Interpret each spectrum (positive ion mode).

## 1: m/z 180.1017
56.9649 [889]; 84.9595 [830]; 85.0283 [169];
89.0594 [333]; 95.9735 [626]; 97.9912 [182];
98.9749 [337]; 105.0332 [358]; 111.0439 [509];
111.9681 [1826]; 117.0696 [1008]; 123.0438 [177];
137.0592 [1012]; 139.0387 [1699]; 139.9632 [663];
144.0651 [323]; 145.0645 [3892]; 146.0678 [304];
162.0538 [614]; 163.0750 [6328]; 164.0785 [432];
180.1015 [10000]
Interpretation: Composition C10H14NO2+; not identified further. Class: Tetrahydroisoquinolines. It comes off at 68 s.
Annotated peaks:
  105.0332 = C7H5O+ loss of C3H9NO
  111.0439 = C6H7O2+ loss of C4H7N
  117.0696 = C9H9+ loss of CH5NO2
  137.0592 = C8H9O2+ loss of C2H5N
  145.0645 = C10H9O+ loss of H2O + NH3
  163.0750 = C10H11O2+ loss of NH3
  180.1015 = precursor

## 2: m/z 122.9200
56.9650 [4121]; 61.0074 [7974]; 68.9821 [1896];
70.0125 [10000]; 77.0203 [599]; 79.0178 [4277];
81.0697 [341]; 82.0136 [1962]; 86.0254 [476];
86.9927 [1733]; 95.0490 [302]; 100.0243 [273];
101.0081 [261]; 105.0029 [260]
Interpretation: Not annotated. It comes off at 69 s.

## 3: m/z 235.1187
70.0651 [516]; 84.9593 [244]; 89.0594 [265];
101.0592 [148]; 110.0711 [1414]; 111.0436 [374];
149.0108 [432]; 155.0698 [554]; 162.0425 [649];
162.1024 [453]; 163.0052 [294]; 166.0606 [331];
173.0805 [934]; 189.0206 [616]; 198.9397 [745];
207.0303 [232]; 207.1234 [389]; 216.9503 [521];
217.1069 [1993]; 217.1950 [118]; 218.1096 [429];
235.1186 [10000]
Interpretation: Ion C11H15N4O2+, likely [M+H]+ of C11H14N4O2; structure open. Class: Carboxylic acids and derivatives. It comes off at 69 s.
Annotated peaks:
  70.0651 = C4H8N+
  101.0592 = C5H9O2+
  110.0711 = C5H8N3+
  111.0436 = C6H7O2+
  162.0425 = C8H6N2O2+•
  162.1024 = C9H12N3+ loss of C2H3NO2
  166.0606 = C7H8N3O2+ loss of C4H7N
  207.1234 = C10H15N4O+ loss of CO
  217.1069 = C11H13N4O+ loss of H2O
  235.1186 = precursor
Ranked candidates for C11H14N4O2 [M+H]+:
  Cyclo(his-pro), O=C1C(Cc2cnc[nH]2)N=C(O)C2CCCN12 0.42
  O=C1NC2CCCN2C(=O)C1Cc1cnc[nH]1 (in silico) 0.03
  not listed 0.55

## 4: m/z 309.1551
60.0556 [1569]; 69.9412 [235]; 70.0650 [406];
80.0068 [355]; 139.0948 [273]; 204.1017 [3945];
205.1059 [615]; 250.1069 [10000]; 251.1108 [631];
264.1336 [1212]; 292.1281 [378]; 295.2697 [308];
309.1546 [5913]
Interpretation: Ion C14H21N4O4+, likely [M+H]+ of C14H20N4O4; structure open. Class: Carboxylic acids and derivatives. It comes off at 70 s.
Annotated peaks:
  70.0650 = C4H8N+
  204.1017 = C12H14NO2+
  250.1069 = C13H16NO4+ loss of CH5N3
  264.1336 = C13H18N3O3+ loss of CH3NO
  309.1546 = precursor

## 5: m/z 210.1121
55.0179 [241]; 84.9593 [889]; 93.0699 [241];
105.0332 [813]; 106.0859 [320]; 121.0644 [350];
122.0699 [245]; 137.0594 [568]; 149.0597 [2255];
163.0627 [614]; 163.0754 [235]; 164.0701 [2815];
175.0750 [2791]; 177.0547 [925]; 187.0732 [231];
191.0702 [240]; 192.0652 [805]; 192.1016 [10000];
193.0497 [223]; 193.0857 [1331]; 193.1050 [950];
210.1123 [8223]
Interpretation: Composition C11H16NO3+; not identified further. It comes off at 71 s.
Annotated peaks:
  105.0332 = C7H5O+
  137.0594 = C8H9O2+ loss of C3H7NO
  149.0597 = C9H9O2+ loss of C2H7NO
  164.0701 = C9H10NO2+ loss of C2H6O
  175.0750 = C11H11O2+ loss of H2O + NH3
  192.1016 = C11H14NO2+ loss of H2O
  193.0857 = C11H13O3+ loss of NH3
  210.1123 = precursor

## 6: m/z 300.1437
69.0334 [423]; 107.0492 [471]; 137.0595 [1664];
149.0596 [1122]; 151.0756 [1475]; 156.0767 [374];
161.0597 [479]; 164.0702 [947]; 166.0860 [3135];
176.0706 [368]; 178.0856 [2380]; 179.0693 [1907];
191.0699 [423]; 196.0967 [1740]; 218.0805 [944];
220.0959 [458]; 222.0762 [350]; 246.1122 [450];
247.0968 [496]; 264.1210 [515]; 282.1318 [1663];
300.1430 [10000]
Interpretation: Ion C14H22NO6+, likely [M+H]+ of C14H21NO6; structure open. It comes off at 72 s.
Annotated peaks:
  69.0334 = C4H5O+
  107.0492 = C7H7O+
  137.0595 = C8H9O2+
  149.0596 = C9H9O2+
  151.0756 = C9H11O2+
  161.0597 = C10H9O2+
  164.0702 = C9H10NO2+
  166.0860 = C9H12NO2+
  178.0856 = C10H12NO2+
  179.0693 = C10H11O3+
  191.0699 = C11H11O3+
  196.0967 = C10H14NO3+
  218.0805 = C12H12NO3+ loss of C2H10O3
  220.0959 = C12H14NO3+ loss of C2H8O3
  222.0762 = C11H12NO4+ loss of C3H10O2
  246.1122 = C14H16NO3+ loss of 3 H2O
  247.0968 = C14H15O4+ loss of 2 H2O + NH3
  282.1318 = C14H20NO5+ loss of H2O
  300.1430 = precursor

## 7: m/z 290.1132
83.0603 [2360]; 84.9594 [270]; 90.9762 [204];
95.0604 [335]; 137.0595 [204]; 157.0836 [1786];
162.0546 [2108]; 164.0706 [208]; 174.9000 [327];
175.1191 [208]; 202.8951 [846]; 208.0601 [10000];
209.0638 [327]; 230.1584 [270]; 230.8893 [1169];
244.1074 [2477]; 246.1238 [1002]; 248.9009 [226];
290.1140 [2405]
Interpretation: Ion C14H16N3O4+, likely [M+H]+ of C14H15N3O4; structure open. It comes off at 73 s.
Annotated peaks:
  83.0603 = C4H7N2+
  162.0546 = C9H8NO2+
  208.0601 = C10H10NO4+ loss of C4H6N2
  244.1074 = C13H14N3O2+ loss of CH2O2
  246.1238 = C13H16N3O2+ loss of CO2
  290.1140 = precursor

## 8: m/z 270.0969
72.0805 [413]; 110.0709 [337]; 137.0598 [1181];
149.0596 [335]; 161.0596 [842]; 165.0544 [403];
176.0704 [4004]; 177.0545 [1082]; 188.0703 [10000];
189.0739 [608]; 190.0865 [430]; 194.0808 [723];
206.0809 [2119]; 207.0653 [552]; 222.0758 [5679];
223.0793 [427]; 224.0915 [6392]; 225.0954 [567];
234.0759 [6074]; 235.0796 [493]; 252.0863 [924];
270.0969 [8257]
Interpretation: Ion C12H16NO6+, likely [M+H]+ of C12H15NO6; structure open. Class: Tetrahydroisoquinolines. It comes off at 74 s.
Annotated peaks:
  72.0805 = C4H10N+
  137.0598 = C8H9O2+
  161.0596 = C10H9O2+
  165.0544 = C9H9O3+
  176.0704 = C10H10NO2+ loss of C2H6O4
  177.0545 = C10H9O3+ loss of C2H7NO3
  188.0703 = C11H10NO2+ loss of CH6O4
  190.0865 = C11H12NO2+ loss of CH4O4
  194.0808 = C10H12NO3+ loss of C2H4O3
  206.0809 = C11H12NO3+ loss of CH2O2 + H2O
  207.0653 = C11H11O4+ loss of CH5NO2
  222.0758 = C11H12NO4+ loss of CH4O2
  224.0915 = C11H14NO4+ loss of CH2O2
  234.0759 = C12H12NO4+ loss of 2 H2O
  252.0863 = C12H14NO5+ loss of H2O
  270.0969 = precursor
Ranked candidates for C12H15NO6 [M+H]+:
  O=C(O)C1Cc2cc(O)c(O)cc2C(C(O)CO)N1 0.34
  O=C(O)C1Cc2cc(O)c(O)cc2C(CO)(CO)N1 (in silico) 0.03
  not listed 0.63

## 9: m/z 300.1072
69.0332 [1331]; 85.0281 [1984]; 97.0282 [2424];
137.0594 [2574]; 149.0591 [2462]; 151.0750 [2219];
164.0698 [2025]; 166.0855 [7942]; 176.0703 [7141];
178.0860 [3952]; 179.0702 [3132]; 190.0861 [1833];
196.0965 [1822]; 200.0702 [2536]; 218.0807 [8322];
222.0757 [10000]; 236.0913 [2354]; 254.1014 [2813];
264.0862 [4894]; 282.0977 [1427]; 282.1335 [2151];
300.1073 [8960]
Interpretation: Ion C13H18NO7+, likely [M+H]+ of C13H17NO7; structure open. It comes off at 76 s.
Annotated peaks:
  69.0332 = C4H5O+
  85.0281 = C4H5O2+
  97.0282 = C5H5O2+
  137.0594 = C8H9O2+
  149.0591 = C9H9O2+
  151.0750 = C9H11O2+
  164.0698 = C9H10NO2+
  166.0855 = C9H12NO2+
  176.0703 = C10H10NO2+
  178.0860 = C10H12NO2+
  179.0702 = C10H11O3+
  190.0861 = C11H12NO2+
  196.0965 = C10H14NO3+
  200.0702 = C12H10NO2+
  218.0807 = C12H12NO3+ loss of CH6O4
  222.0757 = C11H12NO4+ loss of C2H6O3
  236.0913 = C12H14NO4+ loss of CH2O2 + H2O
  254.1014 = C12H16NO5+ loss of CH2O2
  264.0862 = C13H14NO5+ loss of 2 H2O
  282.0977 = C13H16NO6+ loss of H2O
  300.1073 = precursor

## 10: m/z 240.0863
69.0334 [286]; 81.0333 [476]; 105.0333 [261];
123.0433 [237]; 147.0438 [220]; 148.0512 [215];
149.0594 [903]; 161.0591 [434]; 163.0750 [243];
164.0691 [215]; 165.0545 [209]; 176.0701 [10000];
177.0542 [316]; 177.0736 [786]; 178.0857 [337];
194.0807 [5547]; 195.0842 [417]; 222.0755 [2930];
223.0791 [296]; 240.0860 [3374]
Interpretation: Composition C11H14NO5+; not identified further. It comes off at 77 s.
Annotated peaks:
  81.0333 = C5H5O+
  149.0594 = C9H9O2+ loss of C2H5NO3
  161.0591 = C10H9O2+ loss of CH5NO3
  176.0701 = C10H10NO2+ loss of CH2O2 + H2O
  194.0807 = C10H12NO3+ loss of CH2O2
  222.0755 = C11H12NO4+ loss of H2O
  240.0860 = precursor

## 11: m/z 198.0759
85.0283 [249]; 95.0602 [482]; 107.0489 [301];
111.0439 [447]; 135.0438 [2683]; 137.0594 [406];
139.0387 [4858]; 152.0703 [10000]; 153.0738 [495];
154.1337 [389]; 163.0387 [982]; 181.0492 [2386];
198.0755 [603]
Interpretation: Composition C9H12NO4+; not identified further. Class: Carboxylic acids and derivatives. It comes off at 78 s.
Annotated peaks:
  111.0439 = C6H7O2+ loss of C3H5NO2
  135.0438 = C8H7O2+ loss of CH5NO2
  137.0594 = C8H9O2+ loss of CH3NO2
  139.0387 = C7H7O3+ loss of C2H5NO
  152.0703 = C8H10NO2+ loss of CH2O2
  163.0387 = C9H7O3+ loss of H2O + NH3
  181.0492 = C9H9O4+ loss of NH3
  198.0755 = precursor

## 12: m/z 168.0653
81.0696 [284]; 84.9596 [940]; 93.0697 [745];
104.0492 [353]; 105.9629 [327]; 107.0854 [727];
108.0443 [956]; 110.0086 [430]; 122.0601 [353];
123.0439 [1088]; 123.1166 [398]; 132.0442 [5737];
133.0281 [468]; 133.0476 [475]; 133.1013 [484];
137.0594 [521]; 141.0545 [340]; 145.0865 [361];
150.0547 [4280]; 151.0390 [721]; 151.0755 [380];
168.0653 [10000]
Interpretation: Composition C8H10NO3+; not identified further. It comes off at 78 s.
Annotated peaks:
  81.0696 = C6H9+ loss of C2HNO3
  93.0697 = C7H9+ loss of CHNO3
  104.0492 = C7H6N+ loss of CH2O2 + H2O
  108.0443 = C6H6NO+ loss of C2H4O2
  122.0601 = C7H8NO+ loss of CH2O2
  123.0439 = C7H7O2+ loss of CH3NO
  132.0442 = C8H6NO+ loss of 2 H2O
  133.0281 = C8H5O2+ loss of H2O + NH3
  141.0545 = C7H9O3+ loss of HCN
  150.0547 = C8H8NO2+ loss of H2O
  151.0390 = C8H7O3+ loss of NH3
  168.0653 = precursor

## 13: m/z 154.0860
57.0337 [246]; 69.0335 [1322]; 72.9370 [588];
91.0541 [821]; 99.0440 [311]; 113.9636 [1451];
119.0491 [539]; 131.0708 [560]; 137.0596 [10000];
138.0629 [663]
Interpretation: Composition C8H12NO2+; not identified further. It comes off at 78 s.
Annotated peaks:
  69.0335 = C4H5O+ loss of C4H7NO
  91.0541 = C7H7+ loss of CH5NO2
  119.0491 = C8H7O+ loss of H2O + NH3
  137.0596 = C8H9O2+ loss of NH3

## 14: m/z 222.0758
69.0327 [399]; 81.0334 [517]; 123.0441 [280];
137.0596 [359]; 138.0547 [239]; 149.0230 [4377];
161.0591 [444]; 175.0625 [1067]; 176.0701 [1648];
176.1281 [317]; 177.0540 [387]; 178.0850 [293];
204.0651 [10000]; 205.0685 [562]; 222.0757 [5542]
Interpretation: Composition C11H12NO4+; not identified further. Possibly an in-source product of scan 9. It comes off at 79 s.
Annotated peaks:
  81.0334 = C5H5O+
  149.0230 = C8H5O3+ loss of C3H7NO
  161.0591 = C10H9O2+ loss of CH3NO2
  175.0625 = C10H9NO2+•
  176.0701 = C10H10NO2+ loss of CH2O2
  204.0651 = C11H10NO3+ loss of H2O
  222.0757 = precursor

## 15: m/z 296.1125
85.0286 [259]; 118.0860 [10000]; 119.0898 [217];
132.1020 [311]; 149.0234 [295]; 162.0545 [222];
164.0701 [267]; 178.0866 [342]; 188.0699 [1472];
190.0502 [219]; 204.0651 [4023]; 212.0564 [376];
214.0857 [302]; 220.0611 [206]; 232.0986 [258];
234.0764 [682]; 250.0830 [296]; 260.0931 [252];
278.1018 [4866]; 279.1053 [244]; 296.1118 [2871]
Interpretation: Composition C14H18NO6+; not identified further. It comes off at 79 s.
Annotated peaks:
  118.0860 = C5H12NO2+
  188.0699 = C11H10NO2+
  204.0651 = C11H10NO3+ loss of C3H8O3
  234.0764 = C12H12NO4+ loss of C2H6O2
  278.1018 = C14H16NO5+ loss of H2O
  296.1118 = precursor

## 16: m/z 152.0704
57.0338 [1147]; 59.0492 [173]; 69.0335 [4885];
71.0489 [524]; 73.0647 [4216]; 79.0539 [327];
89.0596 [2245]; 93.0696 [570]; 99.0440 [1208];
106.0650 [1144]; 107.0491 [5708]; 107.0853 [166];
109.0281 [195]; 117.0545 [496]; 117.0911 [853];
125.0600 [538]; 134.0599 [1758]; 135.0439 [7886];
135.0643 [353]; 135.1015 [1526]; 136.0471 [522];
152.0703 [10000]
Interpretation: Composition C8H10NO2+; not identified further. Possibly an in-source product of scan 11. It comes off at 80 s.
Annotated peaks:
  57.0338 = C3H5O+ loss of C5H5NO
  69.0335 = C4H5O+ loss of C4H5NO
  71.0489 = C4H7O+ loss of C4H3NO
  79.0539 = C6H7+ loss of C2H3NO2
  93.0696 = C7H9+ loss of CHNO2
  99.0440 = C5H7O2+ loss of C3H3N
  106.0650 = C7H8N+ loss of CH2O2
  107.0491 = C7H7O+ loss of CH3NO
  125.0600 = C7H9O2+ loss of HCN
  134.0599 = C8H8NO+ loss of H2O
  135.0439 = C8H7O2+ loss of NH3
  152.0703 = precursor

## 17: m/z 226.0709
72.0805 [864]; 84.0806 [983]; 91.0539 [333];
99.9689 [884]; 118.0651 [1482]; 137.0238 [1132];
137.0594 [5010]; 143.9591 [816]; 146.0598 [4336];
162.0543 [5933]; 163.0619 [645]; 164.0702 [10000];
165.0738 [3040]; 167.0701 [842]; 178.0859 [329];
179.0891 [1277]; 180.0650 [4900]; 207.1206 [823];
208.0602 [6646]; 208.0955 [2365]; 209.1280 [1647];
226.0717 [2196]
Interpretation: Ion C10H12NO5+, likely [M+H]+ of C10H11NO5; structure open. It comes off at 81 s.
Annotated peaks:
  118.0651 = C8H8N+
  137.0238 = C7H5O3+ loss of C3H7NO2
  137.0594 = C8H9O2+ loss of C2H3NO3
  146.0598 = C9H8NO+ loss of CH4O4
  162.0543 = C9H8NO2+ loss of CH2O2 + H2O
  164.0702 = C9H10NO2+ loss of CH2O3
  167.0701 = C9H11O3+ loss of CHNO2
  180.0650 = C9H10NO3+ loss of CH2O2
  208.0602 = C10H10NO4+ loss of H2O
  226.0717 = precursor
Ranked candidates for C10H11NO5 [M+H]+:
  1,5,7,8-tetrahydroxy-1,2,3,5-tetrahydro-3-benzazepin-4-one, O=C1NCC(O)c2cc(O)c(O)cc2C1O 0.06
  O=C(O)C1NCc2cc(O)c(O)cc2C1O (in silico) 0.04
  not listed 0.90

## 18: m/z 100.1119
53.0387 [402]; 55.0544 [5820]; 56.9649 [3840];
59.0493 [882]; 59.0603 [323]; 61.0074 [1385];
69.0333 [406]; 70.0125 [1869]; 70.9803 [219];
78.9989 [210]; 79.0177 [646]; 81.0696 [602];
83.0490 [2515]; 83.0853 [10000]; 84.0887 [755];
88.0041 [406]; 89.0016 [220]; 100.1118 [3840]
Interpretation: Composition C6H14N+; not identified further. Class: Organonitrogen compounds. It comes off at 81 s.
Annotated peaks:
  53.0387 = C4H5+ loss of C2H9N
  55.0544 = C4H7+ loss of C2H7N
  83.0853 = C6H11+ loss of NH3
  100.1118 = precursor

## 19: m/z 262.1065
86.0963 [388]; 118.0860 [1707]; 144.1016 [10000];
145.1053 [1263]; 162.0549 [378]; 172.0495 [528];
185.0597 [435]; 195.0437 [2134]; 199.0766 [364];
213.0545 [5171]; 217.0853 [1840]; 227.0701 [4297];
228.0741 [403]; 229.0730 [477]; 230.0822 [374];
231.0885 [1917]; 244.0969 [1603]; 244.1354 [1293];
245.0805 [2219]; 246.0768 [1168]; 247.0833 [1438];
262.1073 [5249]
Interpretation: C14H16NO4+ fits the precursor and fragments; [M+H]+ of C14H15NO4. Structure not assigned. It comes off at 81 s.
Annotated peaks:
  185.0597 = C12H9O2+ loss of C2H7NO2
  195.0437 = C13H7O2+ loss of CH9NO2
  213.0545 = C13H9O3+ loss of CH7NO
  217.0853 = C13H13O3+ loss of CH3NO
  227.0701 = C14H11O3+ loss of H2O + NH3
  231.0885 = C13H13NO3+•
  244.0969 = C14H14NO3+ loss of H2O
  245.0805 = C14H13O4+ loss of NH3
  246.0768 = C13H12NO4+ loss of CH4
  247.0833 = C13H13NO4+•
  262.1073 = precursor

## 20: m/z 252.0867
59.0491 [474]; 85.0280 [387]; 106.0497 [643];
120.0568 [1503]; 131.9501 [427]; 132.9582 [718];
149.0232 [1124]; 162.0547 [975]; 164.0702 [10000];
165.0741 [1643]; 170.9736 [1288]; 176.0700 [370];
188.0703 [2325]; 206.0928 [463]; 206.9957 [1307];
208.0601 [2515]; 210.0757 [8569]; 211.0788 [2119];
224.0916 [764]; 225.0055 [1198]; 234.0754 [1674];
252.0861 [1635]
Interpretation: Ion C12H14NO5+, likely [M+H]+ of C12H13NO5; structure open. It comes off at 81 s.
Annotated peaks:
  59.0491 = C3H7O+
  106.0497 = C3H8NO3+
  120.0568 = C8H8O+•
  149.0232 = C8H5O3+
  162.0547 = C9H8NO2+ loss of C3H6O3
  164.0702 = C9H10NO2+ loss of C3H4O3
  188.0703 = C11H10NO2+ loss of CH2O2 + H2O
  208.0601 = C10H10NO4+ loss of C2H4O
  210.0757 = C10H12NO4+ loss of C2H2O
  224.0916 = C11H14NO4+ loss of CO
  234.0754 = C12H12NO4+ loss of H2O
  252.0861 = precursor

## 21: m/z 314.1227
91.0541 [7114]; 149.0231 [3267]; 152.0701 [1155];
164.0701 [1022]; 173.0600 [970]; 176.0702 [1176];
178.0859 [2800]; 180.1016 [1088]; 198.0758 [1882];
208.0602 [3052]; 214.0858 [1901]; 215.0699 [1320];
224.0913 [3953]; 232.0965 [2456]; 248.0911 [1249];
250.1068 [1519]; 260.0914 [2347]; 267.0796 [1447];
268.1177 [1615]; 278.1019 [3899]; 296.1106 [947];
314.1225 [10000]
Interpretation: Composition C14H20NO7+; not identified further. It comes off at 82 s.
Annotated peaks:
  91.0541 = C7H7+
  149.0231 = C8H5O3+
  152.0701 = C8H10NO2+
  164.0701 = C9H10NO2+
  173.0600 = C11H9O2+
  176.0702 = C10H10NO2+
  178.0859 = C10H12NO2+
  180.1016 = C10H14NO2+
  198.0758 = C9H12NO4+
  208.0602 = C10H10NO4+
  214.0858 = C13H12NO2+
  215.0699 = C13H11O3+ loss of CH9NO4
  224.0913 = C11H14NO4+ loss of C3H6O3
  232.0965 = C13H14NO3+ loss of CH6O4
  248.0911 = C13H14NO4+ loss of CH6O3
  250.1068 = C13H16NO4+ loss of CH2O2 + H2O
  260.0914 = C14H14NO4+ loss of 3 H2O
  268.1177 = C13H18NO5+ loss of CH2O2
  278.1019 = C14H16NO5+ loss of 2 H2O
  314.1225 = precursor

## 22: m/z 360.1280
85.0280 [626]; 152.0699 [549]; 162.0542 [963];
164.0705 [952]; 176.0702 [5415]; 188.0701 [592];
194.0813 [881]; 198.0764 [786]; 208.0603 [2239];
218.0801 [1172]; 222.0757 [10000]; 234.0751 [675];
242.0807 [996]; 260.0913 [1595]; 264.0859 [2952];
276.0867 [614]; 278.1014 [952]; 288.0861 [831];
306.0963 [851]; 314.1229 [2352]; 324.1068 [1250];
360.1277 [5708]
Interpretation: Ion C15H22NO9+, likely [M+H]+ of C15H21NO9; structure open. It comes off at 83 s.
Annotated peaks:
  85.0280 = C4H5O2+
  152.0699 = C8H10NO2+
  162.0542 = C9H8NO2+
  164.0705 = C9H10NO2+
  176.0702 = C10H10NO2+
  188.0701 = C11H10NO2+
  194.0813 = C10H12NO3+
  198.0764 = C9H12NO4+
  208.0603 = C10H10NO4+
  218.0801 = C12H12NO3+
  222.0757 = C11H12NO4+
  234.0751 = C12H12NO4+
  242.0807 = C14H12NO3+
  260.0913 = C14H14NO4+
  264.0859 = C13H14NO5+ loss of C2H8O4
  276.0867 = C14H14NO5+ loss of CH8O4
  278.1014 = C14H16NO5+ loss of CH6O4
  288.0861 = C15H14NO5+ loss of H8O4
  306.0963 = C15H16NO6+ loss of 3 H2O
  314.1229 = C14H20NO7+ loss of CH2O2
  324.1068 = C15H18NO7+ loss of 2 H2O
  360.1277 = precursor

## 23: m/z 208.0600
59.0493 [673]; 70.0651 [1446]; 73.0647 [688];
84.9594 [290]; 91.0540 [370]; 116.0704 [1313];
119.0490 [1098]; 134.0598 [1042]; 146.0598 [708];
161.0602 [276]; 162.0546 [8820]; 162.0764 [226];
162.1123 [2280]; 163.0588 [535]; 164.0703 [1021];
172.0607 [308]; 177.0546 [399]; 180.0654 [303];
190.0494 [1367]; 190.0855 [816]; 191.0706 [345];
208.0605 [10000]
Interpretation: Composition C10H10NO4+; not identified further. Co-elutes with scan 17, which gives this ion as a fragment: possibly formed in the source. It comes off at 83 s.
Annotated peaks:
  91.0540 = C7H7+
  119.0490 = C8H7O+ loss of C2H3NO3
  134.0598 = C8H8NO+ loss of C2H2O3
  146.0598 = C9H8NO+ loss of CH2O3
  162.0546 = C9H8NO2+ loss of CH2O2
  164.0703 = C9H10NO2+ loss of CO2
  190.0494 = C10H8NO3+ loss of H2O
  208.0605 = precursor

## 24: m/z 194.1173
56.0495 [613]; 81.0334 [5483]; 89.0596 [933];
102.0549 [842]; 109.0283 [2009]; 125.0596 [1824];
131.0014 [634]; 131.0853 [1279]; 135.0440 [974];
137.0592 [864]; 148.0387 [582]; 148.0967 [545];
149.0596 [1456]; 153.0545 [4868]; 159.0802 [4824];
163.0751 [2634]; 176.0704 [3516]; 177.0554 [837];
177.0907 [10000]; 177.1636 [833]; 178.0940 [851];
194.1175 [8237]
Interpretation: Composition C11H16NO2+; not identified further. It comes off at 84 s.
Annotated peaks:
  56.0495 = C3H6N+
  81.0334 = C5H5O+
  102.0549 = C4H8NO2+ loss of C7H8
  109.0283 = C6H5O2+ loss of C5H11N
  125.0596 = C7H9O2+ loss of C4H7N
  131.0853 = C10H11+ loss of CH5NO2
  135.0440 = C8H7O2+ loss of C3H9N
  137.0592 = C8H9O2+ loss of C3H7N
  149.0596 = C9H9O2+ loss of C2H7N
  159.0802 = C11H11O+ loss of H2O + NH3
  163.0751 = C10H11O2+ loss of CH5N
  177.0907 = C11H13O2+ loss of NH3
  194.1175 = precursor

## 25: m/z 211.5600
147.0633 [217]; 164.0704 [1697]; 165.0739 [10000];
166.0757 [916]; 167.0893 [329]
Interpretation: No annotation. It comes off at 84 s.

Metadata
Listed for the study as a whole: Bacteria, Fungi
Instrument: Q Exactive Plus
Study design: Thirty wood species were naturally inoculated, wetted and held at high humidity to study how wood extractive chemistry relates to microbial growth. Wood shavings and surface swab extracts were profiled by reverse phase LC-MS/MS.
Preparation in this study: Wood shavings (20 mg) extracted in 50/50 methanol/water overnight; swabs extracted in ethanol; dried and reconstituted in 5% acetonitrile/water with 0.1% formic acid; reverse phase LC-MS/MS on Q Exactive Plus.
Method: reverse phase LC-MS/MS, Q Exactive Plus
Extract: 50% methanol soak
Material: wood shavings extract
Dataset: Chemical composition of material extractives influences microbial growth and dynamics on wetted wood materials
